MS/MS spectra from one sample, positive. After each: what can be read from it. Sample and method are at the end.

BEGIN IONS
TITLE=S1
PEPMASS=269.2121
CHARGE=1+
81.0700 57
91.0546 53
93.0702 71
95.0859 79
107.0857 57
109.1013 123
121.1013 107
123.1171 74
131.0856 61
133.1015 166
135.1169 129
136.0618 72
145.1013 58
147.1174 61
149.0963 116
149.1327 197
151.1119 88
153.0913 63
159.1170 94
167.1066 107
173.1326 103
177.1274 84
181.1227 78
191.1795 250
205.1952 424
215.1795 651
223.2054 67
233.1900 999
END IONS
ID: Composition C16H29O3+; not identified further. (p = 0.98). RT 22.1 min.
Peak assignments: 81.0700 C6H9+; 91.0546 C7H7+; 93.0702 C7H9+; 95.0859 C7H11+; 107.0857 C8H11+; 109.1013 C8H13+; 121.1013 C9H13+; 123.1171 C9H15+; 131.0856 C10H11+; 133.1015 C10H13+; 135.1169 C10H15+; 145.1013 C11H13+; 147.1174 C11H15+; 149.1327 C11H17+; 151.1119 C10H15O+; 153.0913 C9H13O2+; 167.1066 C10H15O2+; 173.1326 C13H17+; 181.1227 C11H17O2+; 191.1795 C14H23+; 205.1952 C15H25+; 215.1795 C16H23+; 223.2054 C15H27O+; 233.1900 C16H25O+

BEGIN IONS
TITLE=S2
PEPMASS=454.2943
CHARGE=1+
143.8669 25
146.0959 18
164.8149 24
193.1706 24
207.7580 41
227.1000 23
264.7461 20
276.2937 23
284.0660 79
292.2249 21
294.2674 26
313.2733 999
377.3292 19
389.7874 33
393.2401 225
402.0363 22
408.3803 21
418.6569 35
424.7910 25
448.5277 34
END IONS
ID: lysophosphatidylethanolamine; LPE 16:0; C21H44NO7P; [M+H]+. RT 23.3 min.
Peak assignments: 313.2733 C19H37O3+; 393.2401 C19H38O6P+

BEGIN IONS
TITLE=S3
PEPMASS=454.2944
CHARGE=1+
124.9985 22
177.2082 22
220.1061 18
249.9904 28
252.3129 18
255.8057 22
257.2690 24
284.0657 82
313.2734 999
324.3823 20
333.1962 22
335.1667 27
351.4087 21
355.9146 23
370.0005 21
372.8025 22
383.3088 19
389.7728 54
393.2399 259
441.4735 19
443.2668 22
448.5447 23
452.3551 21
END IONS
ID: Level 3: LPE 16:0 | C21H44NO7P | [M+H]+. RT 23.3 min.
Peak assignments: 313.2734 C19H37O3+; 393.2399 C19H38O6P+

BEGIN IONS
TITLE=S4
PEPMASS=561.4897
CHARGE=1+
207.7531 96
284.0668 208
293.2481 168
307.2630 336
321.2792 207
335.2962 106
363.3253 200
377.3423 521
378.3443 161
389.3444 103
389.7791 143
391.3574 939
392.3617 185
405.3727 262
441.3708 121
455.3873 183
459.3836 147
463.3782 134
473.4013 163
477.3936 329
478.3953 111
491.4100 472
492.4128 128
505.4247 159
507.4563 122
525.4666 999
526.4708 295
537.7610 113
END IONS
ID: Composition C36H65O4+; not identified further. (p = 1.00). RT 23.8 min.
Peak assignments: 293.2481 C19H33O2+; 307.2630 C20H35O2+; 321.2792 C21H37O2+; 335.2962 C22H39O2+; 363.3253 C24H43O2+; 377.3423 C25H45O2+; 391.3574 C26H47O2+; 405.3727 C27H49O2+; 459.3836 C30H51O3+; 463.3782 C29H51O4+; 473.4013 C31H53O3+; 477.3936 C30H53O4+; 491.4100 C31H55O4+; 505.4247 C32H57O4+; 507.4563 C36H59O+; 525.4666 C36H61O2+

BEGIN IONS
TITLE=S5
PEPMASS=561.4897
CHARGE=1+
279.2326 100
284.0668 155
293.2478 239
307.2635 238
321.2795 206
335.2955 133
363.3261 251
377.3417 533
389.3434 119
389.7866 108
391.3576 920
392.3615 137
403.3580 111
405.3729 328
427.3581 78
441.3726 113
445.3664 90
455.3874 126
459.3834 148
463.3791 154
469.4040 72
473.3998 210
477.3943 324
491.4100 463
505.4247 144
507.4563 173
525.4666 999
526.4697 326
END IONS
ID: Composition C36H65O4+; not identified further. (p = 1.00). RT 23.9 min.
Peak assignments: 279.2326 C18H31O2+; 293.2478 C19H33O2+; 307.2635 C20H35O2+; 321.2795 C21H37O2+; 335.2955 C22H39O2+; 363.3261 C24H43O2+; 377.3417 C25H45O2+; 389.3434 C26H45O2+; 391.3576 C26H47O2+; 403.3580 C27H47O2+; 405.3729 C27H49O2+; 459.3834 C30H51O3+; 463.3791 C29H51O4+; 473.3998 C31H53O3+; 477.3943 C30H53O4+; 491.4100 C31H55O4+; 505.4247 C32H57O4+; 507.4563 C36H59O+; 525.4666 C36H61O2+

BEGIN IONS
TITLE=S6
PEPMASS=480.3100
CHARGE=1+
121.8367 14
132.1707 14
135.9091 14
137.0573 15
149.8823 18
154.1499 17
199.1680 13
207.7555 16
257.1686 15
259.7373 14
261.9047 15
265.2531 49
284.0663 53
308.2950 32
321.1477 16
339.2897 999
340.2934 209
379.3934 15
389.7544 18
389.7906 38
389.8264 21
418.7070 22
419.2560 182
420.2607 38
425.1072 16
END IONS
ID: [M+H]+ of LPE 18:1, C23H46NO7P (rule-based lipid annotation). RT 24.0 min.
Peak assignments: 265.2531 C18H33O+; 339.2897 C21H39O3+; 419.2560 C21H40O6P+

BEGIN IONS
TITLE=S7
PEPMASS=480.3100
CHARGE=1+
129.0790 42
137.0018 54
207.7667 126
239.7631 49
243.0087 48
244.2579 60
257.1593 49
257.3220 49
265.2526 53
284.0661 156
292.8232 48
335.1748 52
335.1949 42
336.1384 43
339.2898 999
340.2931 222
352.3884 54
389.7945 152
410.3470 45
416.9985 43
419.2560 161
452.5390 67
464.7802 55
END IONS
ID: lysophosphatidylethanolamine; LPE 18:1; C23H46NO7P; [M+H]+. The chain is known only by its carbons and double bonds. RT 24.0 min.
Peak assignments: 265.2526 C18H33O+; 339.2898 C21H39O3+; 419.2560 C21H40O6P+

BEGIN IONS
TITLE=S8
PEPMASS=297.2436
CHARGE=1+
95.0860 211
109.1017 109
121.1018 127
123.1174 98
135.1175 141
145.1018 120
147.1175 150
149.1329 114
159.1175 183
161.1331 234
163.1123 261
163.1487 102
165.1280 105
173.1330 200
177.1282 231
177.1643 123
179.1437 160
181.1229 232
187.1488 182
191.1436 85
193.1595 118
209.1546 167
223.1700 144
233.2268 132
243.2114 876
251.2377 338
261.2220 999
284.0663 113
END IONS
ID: Composition C18H33O3+; not identified further. (p = 1.00). RT 24.8 min.
Peak assignments: 95.0860 C7H11+; 109.1017 C8H13+; 121.1018 C9H13+; 123.1174 C9H15+; 135.1175 C10H15+; 145.1018 C11H13+; 147.1175 C11H15+; 149.1329 C11H17+; 159.1175 C12H15+; 161.1331 C12H17+; 163.1123 C11H15O+; 163.1487 C12H19+; 165.1280 C11H17O+; 177.1643 C13H21+; 179.1437 C12H19O+; 181.1229 C11H17O2+; 193.1595 C13H21O+; 209.1546 C13H21O2+; 223.1700 C14H23O2+; 233.2268 C17H29+; 243.2114 C18H27+; 251.2377 C17H31O+; 261.2220 C18H29O+

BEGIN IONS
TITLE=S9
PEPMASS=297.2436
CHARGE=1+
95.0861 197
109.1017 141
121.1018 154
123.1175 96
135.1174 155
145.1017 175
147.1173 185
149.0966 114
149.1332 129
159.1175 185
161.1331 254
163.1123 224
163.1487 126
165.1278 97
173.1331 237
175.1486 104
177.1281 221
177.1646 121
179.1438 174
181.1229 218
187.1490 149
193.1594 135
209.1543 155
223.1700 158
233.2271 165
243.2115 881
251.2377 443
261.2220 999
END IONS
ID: Composition C18H33O3+; not identified further. (p = 1.00). RT 24.8 min.
Peak assignments: 95.0861 C7H11+; 109.1017 C8H13+; 121.1018 C9H13+; 123.1175 C9H15+; 135.1174 C10H15+; 145.1017 C11H13+; 147.1173 C11H15+; 149.0966 C10H13O+; 149.1332 C11H17+; 159.1175 C12H15+; 161.1331 C12H17+; 163.1123 C11H15O+; 163.1487 C12H19+; 165.1278 C11H17O+; 177.1646 C13H21+; 179.1438 C12H19O+; 181.1229 C11H17O2+; 193.1594 C13H21O+; 209.1543 C13H21O2+; 223.1700 C14H23O2+; 233.2271 C17H29+; 243.2115 C18H27+; 251.2377 C17H31O+; 261.2220 C18H29O+

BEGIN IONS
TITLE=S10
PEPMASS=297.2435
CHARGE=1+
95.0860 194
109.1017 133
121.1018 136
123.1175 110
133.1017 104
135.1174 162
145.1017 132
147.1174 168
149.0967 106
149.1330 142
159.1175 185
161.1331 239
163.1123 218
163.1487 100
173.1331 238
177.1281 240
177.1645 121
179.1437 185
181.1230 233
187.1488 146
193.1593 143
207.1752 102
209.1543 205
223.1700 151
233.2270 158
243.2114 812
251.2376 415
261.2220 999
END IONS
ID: Composition C18H33O3+; not identified further. (p = 1.00). RT 24.9 min.
Peak assignments: 95.0860 C7H11+; 109.1017 C8H13+; 121.1018 C9H13+; 123.1175 C9H15+; 133.1017 C10H13+; 135.1174 C10H15+; 145.1017 C11H13+; 147.1174 C11H15+; 149.0967 C10H13O+; 149.1330 C11H17+; 159.1175 C12H15+; 161.1331 C12H17+; 163.1123 C11H15O+; 163.1487 C12H19+; 177.1645 C13H21+; 179.1437 C12H19O+; 181.1230 C11H17O2+; 193.1593 C13H21O+; 207.1752 C14H23O+; 209.1543 C13H21O2+; 223.1700 C14H23O2+; 233.2270 C17H29+; 243.2114 C18H27+; 251.2376 C17H31O+; 261.2220 C18H29O+

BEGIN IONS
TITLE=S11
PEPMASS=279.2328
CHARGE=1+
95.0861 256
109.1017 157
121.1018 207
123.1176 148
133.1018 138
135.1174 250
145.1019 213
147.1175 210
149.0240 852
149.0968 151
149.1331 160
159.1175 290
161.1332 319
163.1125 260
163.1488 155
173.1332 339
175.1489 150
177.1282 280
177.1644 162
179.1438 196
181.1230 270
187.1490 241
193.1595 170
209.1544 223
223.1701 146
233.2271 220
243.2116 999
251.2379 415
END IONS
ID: Composition C18H31O2+; not identified further. (p = 1.00). RT 24.9 min.
Peak assignments: 95.0861 C7H11+; 109.1017 C8H13+; 121.1018 C9H13+; 123.1176 C9H15+; 133.1018 C10H13+; 135.1174 C10H15+; 145.1019 C11H13+; 147.1175 C11H15+; 149.0968 C10H13O+; 149.1331 C11H17+; 161.1332 C12H17+; 163.1125 C11H15O+; 163.1488 C12H19+; 175.1489 C13H19+; 177.1282 C12H17O+; 177.1644 C13H21+; 179.1438 C12H19O+; 181.1230 C11H17O2+; 193.1595 C13H21O+; 209.1544 C13H21O2+; 223.1701 C14H23O2+; 233.2271 C17H29+; 243.2116 C18H27+; 251.2379 C17H31O+

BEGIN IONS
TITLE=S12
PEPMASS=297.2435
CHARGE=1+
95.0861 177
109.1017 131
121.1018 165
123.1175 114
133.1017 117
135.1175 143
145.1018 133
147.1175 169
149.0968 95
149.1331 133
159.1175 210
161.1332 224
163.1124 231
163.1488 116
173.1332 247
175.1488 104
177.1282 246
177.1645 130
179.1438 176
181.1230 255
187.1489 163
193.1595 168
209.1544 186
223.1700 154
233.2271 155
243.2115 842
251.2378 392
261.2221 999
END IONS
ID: Composition C18H33O3+; not identified further. (p = 1.00). RT 24.9 min.
Peak assignments: 95.0861 C7H11+; 109.1017 C8H13+; 121.1018 C9H13+; 123.1175 C9H15+; 133.1017 C10H13+; 135.1175 C10H15+; 145.1018 C11H13+; 147.1175 C11H15+; 149.0968 C10H13O+; 149.1331 C11H17+; 159.1175 C12H15+; 161.1332 C12H17+; 163.1124 C11H15O+; 163.1488 C12H19+; 177.1645 C13H21+; 179.1438 C12H19O+; 181.1230 C11H17O2+; 193.1595 C13H21O+; 209.1544 C13H21O2+; 223.1700 C14H23O2+; 233.2271 C17H29+; 243.2115 C18H27+; 251.2378 C17H31O+; 261.2221 C18H29O+

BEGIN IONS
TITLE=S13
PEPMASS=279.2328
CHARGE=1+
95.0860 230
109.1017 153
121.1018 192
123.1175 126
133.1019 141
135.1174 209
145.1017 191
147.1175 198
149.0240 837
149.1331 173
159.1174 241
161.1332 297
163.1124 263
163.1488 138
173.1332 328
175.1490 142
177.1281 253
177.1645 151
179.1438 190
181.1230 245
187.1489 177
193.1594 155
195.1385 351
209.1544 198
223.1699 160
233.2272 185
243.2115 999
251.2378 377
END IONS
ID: Composition C18H31O2+; not identified further. (p = 1.00). RT 24.9 min.
Peak assignments: 95.0860 C7H11+; 109.1017 C8H13+; 121.1018 C9H13+; 123.1175 C9H15+; 133.1019 C10H13+; 135.1174 C10H15+; 145.1017 C11H13+; 147.1175 C11H15+; 149.1331 C11H17+; 161.1332 C12H17+; 163.1124 C11H15O+; 163.1488 C12H19+; 175.1490 C13H19+; 177.1281 C12H17O+; 177.1645 C13H21+; 179.1438 C12H19O+; 181.1230 C11H17O2+; 193.1594 C13H21O+; 195.1385 C12H19O2+; 209.1544 C13H21O2+; 223.1699 C14H23O2+; 233.2272 C17H29+; 243.2115 C18H27+; 251.2378 C17H31O+

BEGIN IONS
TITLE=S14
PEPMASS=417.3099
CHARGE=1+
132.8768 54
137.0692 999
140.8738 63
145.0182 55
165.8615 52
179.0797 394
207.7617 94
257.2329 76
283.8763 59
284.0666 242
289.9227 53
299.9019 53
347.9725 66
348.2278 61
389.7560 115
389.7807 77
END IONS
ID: Composition C23H42N2NaO3+; not identified further. Another ion of the same compound would help confirm this. (p = 0.91). RT 25.0 min.
Peak assignments: 137.0692 C5H10N2NaO+; 179.0797 C7H12N2NaO2+

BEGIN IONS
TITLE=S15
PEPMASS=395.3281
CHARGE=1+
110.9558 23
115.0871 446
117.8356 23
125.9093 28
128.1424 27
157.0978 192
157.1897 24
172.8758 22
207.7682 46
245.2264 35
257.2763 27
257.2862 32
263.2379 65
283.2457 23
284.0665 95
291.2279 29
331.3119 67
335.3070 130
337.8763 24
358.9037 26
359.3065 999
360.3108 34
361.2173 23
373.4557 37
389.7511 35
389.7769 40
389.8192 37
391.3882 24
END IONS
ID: Composition C23H43N2O3+; not identified further. Class: Carboxylic acids and derivatives. (p = 0.97). RT 25.1 min.
Peak assignments: 115.0871 C5H11N2O+; 157.0978 C7H13N2O2+; 263.2379 C18H31O+; 331.3119 C22H39N2+; 335.3070 C21H39N2O+; 359.3065 C23H39N2O+

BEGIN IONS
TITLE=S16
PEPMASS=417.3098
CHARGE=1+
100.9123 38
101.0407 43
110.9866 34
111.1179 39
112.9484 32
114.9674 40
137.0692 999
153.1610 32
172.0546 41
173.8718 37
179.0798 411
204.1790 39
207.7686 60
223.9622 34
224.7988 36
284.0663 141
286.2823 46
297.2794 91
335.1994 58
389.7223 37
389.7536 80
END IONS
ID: Composition C23H42N2NaO3+; not identified further. Another ion of the same compound would help confirm this. (p = 0.95). RT 25.1 min.
Peak assignments: 137.0692 C5H10N2NaO+; 179.0798 C7H12N2NaO2+; 297.2794 C19H37O2+

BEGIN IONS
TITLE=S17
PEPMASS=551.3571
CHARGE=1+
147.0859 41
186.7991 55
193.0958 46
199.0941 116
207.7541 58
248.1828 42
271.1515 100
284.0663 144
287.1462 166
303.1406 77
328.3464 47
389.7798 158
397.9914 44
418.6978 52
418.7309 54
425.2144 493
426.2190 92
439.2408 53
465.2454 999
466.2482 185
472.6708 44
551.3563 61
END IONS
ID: C29H52NaO8+; most likely C29H52O8 as [M+Na]+. No structure assigned. (p = 0.95). RT 25.5 min.
Possible structures for C29H52O8 [M+Na]+ (probability): CCCCCCC(C)(C)c1ccc(OCCOCCOCCOCCOCCOCCOCCO)cc1 0.30; CCC(C)(C)CC(C)(C)c1ccc(OCCOCCOCCOCCOCCOCCOCCO)cc1 (in silico) 0.06; not listed 0.64
Peak assignments: 199.0941 C8H16NaO4+; 271.1515 C12H24NaO5+; 287.1462 C12H24NaO6+; 425.2144 C20H34NaO8+; 465.2454 C23H38NaO8+; 551.3563 C29H52NaO8+ precursor

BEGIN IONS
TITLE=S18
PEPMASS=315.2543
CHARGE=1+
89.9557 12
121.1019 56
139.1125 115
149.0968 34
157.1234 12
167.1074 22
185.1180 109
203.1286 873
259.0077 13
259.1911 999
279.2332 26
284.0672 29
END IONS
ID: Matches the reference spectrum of Dibutyl sebacate. Formula C18H34O4, ion [M+H]+, structure CCCCOC(=O)CCCCCCCCC(=O)OCCCC. RT 29.7 min.
Peak assignments: 121.1019 C9H13+; 139.1125 C9H15O+; 149.0968 C10H13O+; 157.1234 C9H17O2+ (piece *CCCCC(=O)OCCCC); 167.1074 C10H15O2+; 185.1180 C10H17O3+; 203.1286 C10H19O4+; 259.1911 C14H27O4+ (piece *OC(=O)CCCCCCCCC(=O)OCCCC)

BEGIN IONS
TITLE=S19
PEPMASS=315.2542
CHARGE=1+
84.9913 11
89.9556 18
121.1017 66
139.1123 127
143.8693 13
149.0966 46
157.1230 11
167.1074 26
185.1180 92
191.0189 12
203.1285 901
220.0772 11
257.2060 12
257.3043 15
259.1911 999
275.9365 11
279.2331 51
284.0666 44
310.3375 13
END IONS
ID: Neutral formula C18H34O4 ([M+H]+); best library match Dibutyl sebacate, SMILES CCCCOC(=O)CCCCCCCCC(=O)OCCCC. RT 29.8 min.
Peak assignments: 121.1017 C9H13+; 139.1123 C9H15O+; 149.0966 C10H13O+; 157.1230 C9H17O2+ (piece *CCCCC(=O)OCCCC); 167.1074 C10H15O2+; 185.1180 C10H17O3+; 203.1285 C10H19O4+; 259.1911 C14H27O4+ (piece *OC(=O)CCCCCCCCC(=O)OCCCC)

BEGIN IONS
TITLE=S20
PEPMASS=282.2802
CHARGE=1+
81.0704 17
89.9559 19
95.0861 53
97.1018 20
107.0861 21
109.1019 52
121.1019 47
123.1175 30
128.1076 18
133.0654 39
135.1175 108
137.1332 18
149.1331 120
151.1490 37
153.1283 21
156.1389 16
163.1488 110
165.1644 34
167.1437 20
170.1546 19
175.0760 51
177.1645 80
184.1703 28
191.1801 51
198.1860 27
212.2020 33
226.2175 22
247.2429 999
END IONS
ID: Composition C18H36NO+; not identified further. (p = 1.00). RT 30.0 min.
Peak assignments: 95.0861 C7H11+; 109.1019 C8H13+; 121.1019 C9H13+; 135.1175 C10H15+; 149.1331 C11H17+; 247.2429 C18H31+

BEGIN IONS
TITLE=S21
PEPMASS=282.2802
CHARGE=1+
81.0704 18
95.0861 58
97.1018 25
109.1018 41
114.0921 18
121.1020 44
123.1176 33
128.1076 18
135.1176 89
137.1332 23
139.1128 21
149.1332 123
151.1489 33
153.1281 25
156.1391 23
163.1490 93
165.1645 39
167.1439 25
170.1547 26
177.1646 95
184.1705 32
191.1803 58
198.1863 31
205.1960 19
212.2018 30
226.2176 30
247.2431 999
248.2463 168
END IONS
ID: Composition C18H36NO+; not identified further. (p = 1.00). RT 30.0 min.
Peak assignments: 95.0861 C7H11+; 109.1018 C8H13+; 121.1020 C9H13+; 135.1176 C10H15+; 149.1332 C11H17+; 247.2431 C18H31+

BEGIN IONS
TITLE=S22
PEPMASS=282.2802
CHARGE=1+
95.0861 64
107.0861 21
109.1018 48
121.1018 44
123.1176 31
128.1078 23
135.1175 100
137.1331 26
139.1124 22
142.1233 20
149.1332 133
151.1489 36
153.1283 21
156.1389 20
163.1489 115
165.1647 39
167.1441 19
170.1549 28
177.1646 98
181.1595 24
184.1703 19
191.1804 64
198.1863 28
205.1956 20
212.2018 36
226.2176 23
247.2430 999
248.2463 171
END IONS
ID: Composition C18H36NO+; not identified further. (p = 1.00). RT 30.1 min.
Peak assignments: 95.0861 C7H11+; 109.1018 C8H13+; 121.1018 C9H13+; 135.1175 C10H15+; 149.1332 C11H17+; 247.2430 C18H31+

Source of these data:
Organism listed for the study: Actinobacteria
Preparation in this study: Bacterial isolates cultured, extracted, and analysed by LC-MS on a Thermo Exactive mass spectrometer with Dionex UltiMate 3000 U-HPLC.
Study design: Actinobacteria isolated from ancient polar environments were cultured and their extracts profiled by LC-MS to assess specialized metabolite potential. Each isolate has two runs, and the study compares metabolite profiles across isolates and taxa.
Project: Awakening ancient polar Actinobacteria: diversity, evolution and specialized metabolite potential
MassIVE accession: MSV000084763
